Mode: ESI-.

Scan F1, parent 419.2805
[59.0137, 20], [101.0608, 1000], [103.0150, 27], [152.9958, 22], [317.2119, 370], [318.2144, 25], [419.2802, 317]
Ion formula C25H39O5-; adduct and structure open. Class: Prenol lipids. (p = 0.99). Energy setting: 27.5.
Peak assignments: 419.2802: precursor; 317.2119: C20H29O3-; 101.0608: C5H9O2-

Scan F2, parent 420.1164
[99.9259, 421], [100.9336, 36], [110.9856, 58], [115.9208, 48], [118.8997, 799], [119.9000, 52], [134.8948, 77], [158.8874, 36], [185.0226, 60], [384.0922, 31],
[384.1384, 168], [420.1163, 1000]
Unknown. Energy setting: 27.5.

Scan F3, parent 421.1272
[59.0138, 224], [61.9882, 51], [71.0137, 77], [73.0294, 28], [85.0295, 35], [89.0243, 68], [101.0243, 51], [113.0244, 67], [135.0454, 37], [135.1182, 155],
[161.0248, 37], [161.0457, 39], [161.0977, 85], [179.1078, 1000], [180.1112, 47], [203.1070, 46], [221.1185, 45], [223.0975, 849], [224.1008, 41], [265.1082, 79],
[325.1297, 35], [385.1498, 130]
C18H26ClO9-; most likely C18H26O9 as [M+Cl]-. No structure assigned. (p = 0.94). Energy setting: 27.5.
Peak assignments: 385.1498: C18H25O9- (HCl lost); 265.1082: C14H17O5-; 223.0975: C12H15O4-; 221.1185: C13H17O3-; 179.1078: C11H15O2-; 161.0977: C11H13O-; 135.1182: C10H15-; 113.0244: C5H5O3-; 101.0243: C4H5O3-; 89.0243: C3H5O3-; 71.0137: C3H3O2-; 59.0138: C2H3O2-

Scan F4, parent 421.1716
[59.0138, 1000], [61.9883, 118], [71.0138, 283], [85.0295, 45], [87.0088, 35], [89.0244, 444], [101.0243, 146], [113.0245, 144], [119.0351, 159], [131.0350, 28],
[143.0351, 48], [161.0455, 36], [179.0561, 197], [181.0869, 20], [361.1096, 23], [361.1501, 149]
Ion formula C18H29O11-; adduct and structure open. (p = 0.99). Energy setting: 27.5.
Peak assignments: 361.1501: C16H25O9- (C2H4O2 lost); 179.0561: C6H11O6-; 143.0351: C6H7O4-; 119.0351: C4H7O4-; 113.0245: C5H5O3-; 101.0243: C4H5O3-; 89.0244: C3H5O3-; 85.0295: C4H5O2-; 71.0138: C3H3O2-; 59.0138: C2H3O2-

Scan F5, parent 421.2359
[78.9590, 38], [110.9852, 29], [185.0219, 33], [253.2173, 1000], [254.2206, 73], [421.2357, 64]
C20H38O7P-; most likely C20H39O7P as [M-H]-. No structure assigned. (p = 0.97). Energy setting: 27.5.
Peak assignments: 421.2357: precursor; 253.2173: C16H29O2-
Candidates for C20H39O7P [M-H]-, with the chance of each: CCCCCCC=CCCCCCCCC(=O)OCC(O)COP(=O)(O)OC (in silico) 0.17; CCCCCCC=CCCCCCCCC(=O)OC(CO)COP(=O)(O)OC (in silico) 0.04; other 0.79

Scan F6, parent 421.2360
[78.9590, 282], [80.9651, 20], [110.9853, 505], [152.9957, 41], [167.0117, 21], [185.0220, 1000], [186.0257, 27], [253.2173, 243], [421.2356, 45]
C20H38O7P-; most likely C20H39O7P as [M-H]-. No structure assigned. Class: Glycerophospholipids. (p = 0.93). Energy setting: 27.5.
Peak assignments: 421.2356: precursor; 253.2173: C16H29O2-; 185.0220: C4H10O6P-; 152.9957: C3H6O5P-; 110.9853: CH4O4P-; 78.9590: O3P-
Candidates for C20H39O7P [M-H]-, with the chance of each: CCCCCCC=CCCCCCCCC(=O)OCC(O)COP(=O)(O)OC (in silico) 0.17; other 0.83

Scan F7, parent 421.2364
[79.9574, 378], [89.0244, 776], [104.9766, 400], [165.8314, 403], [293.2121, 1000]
No confident match or formula. Energy setting: 27.5.

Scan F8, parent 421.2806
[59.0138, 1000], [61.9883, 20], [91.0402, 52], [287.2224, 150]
Tentative composition C21H41O8-. (p = 0.70). Energy setting: 27.5.
Peak assignments: 287.2224: C16H31O4-; 91.0402: C3H7O3-; 59.0138: C2H3O2-

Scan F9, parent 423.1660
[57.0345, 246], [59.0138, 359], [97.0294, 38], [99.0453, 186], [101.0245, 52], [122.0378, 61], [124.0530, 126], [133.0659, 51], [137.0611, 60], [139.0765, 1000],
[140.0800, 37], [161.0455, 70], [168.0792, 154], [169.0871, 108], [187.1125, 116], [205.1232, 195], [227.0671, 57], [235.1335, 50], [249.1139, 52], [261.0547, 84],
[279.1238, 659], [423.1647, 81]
C21H27O9-; most likely C21H28O9 as [M-H]-. No structure assigned. Class: Prenol lipids. (p = 0.99). Energy setting: 27.5.
Peak assignments: 423.1647: precursor; 279.1238: C15H19O5-; 249.1139: C14H17O4-; 235.1335: C14H19O3-; 205.1232: C13H17O2-; 187.1125: C13H15O-; 169.0871: C9H13O3-; 168.0792: C9H12O3-•; 161.0455: C6H9O5-; 139.0765: C8H11O2-; 137.0611: C8H9O2-; 133.0659: C9H9O-; 124.0530: C7H8O2-•; 101.0245: C4H5O3-; 99.0453: C5H7O2-; 59.0138: C2H3O2-; 57.0345: C3H5O-
Candidates for C21H28O9 [M-H]-, with the chance of each: CC(C=CC1(O)C(C)=CC(=O)CC1(C)COC(=O)CC(C)(O)CC(=O)O)=CC(=O)O 0.21; CC(C=CC1(O)C(C)=CC(=O)CC1(C)CO)=CC(=O)OC(C)(CC(=O)O)CC(=O)O 0.07; other 0.72

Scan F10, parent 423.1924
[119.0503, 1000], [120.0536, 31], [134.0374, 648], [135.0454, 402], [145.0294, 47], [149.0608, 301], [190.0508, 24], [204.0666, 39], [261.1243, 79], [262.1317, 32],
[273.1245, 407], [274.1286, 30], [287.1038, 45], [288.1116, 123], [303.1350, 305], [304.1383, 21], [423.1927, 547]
Ion formula C24H27N2O5-; adduct and structure open. Class: Cinnamic acids and derivatives. (p = 1.00). Energy setting: 27.5.
Peak assignments: 423.1927: precursor; 303.1350: C16H19N2O4-; 288.1116: C15H16N2O4-•; 287.1038: C15H15N2O4-; 273.1245: C15H17N2O3-; 261.1243: C14H17N2O3-; 149.0608: C9H9O2-; 145.0294: C9H5O2-; 135.0454: C8H7O2-; 134.0374: C8H6O2-•; 119.0503: C8H7O-

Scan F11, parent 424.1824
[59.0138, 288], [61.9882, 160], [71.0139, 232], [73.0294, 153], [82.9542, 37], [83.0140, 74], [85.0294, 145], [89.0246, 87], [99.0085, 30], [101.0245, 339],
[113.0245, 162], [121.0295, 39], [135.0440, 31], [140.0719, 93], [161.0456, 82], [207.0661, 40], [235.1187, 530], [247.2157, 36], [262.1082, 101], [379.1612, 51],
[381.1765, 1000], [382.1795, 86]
Tentative composition C17H30NO11-. (p = 0.81). Energy setting: 27.5.
Peak assignments: 381.1765: C16H29O10- (HNCO lost); 379.1612: C16H27O10- (CH3NO lost); 262.1082: C14H16NO4-; 235.1187: C10H19O6-; 207.0661: C11H11O4-; 161.0456: C6H9O5-; 140.0719: C7H10NO2-; 113.0245: C5H5O3-; 101.0245: C4H5O3-; 89.0246: C3H5O3-; 85.0294: C4H5O2-; 83.0140: C4H3O2-; 73.0294: C3H5O2-; 71.0139: C3H3O2-; 59.0138: C2H3O2-

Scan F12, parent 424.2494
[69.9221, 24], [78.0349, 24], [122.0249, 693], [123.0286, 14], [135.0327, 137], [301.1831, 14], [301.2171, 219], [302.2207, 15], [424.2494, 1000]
Ion formula C26H34NO4-; adduct and structure open. (p = 0.96). Energy setting: 27.5.
Peak assignments: 424.2494: precursor; 301.2171: C20H29O2-; 135.0327: C7H5NO2-•; 122.0249: C6H4NO2-

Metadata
Source given for the study: Sagittaria trifolia
Instrument: Q Exactive
Title: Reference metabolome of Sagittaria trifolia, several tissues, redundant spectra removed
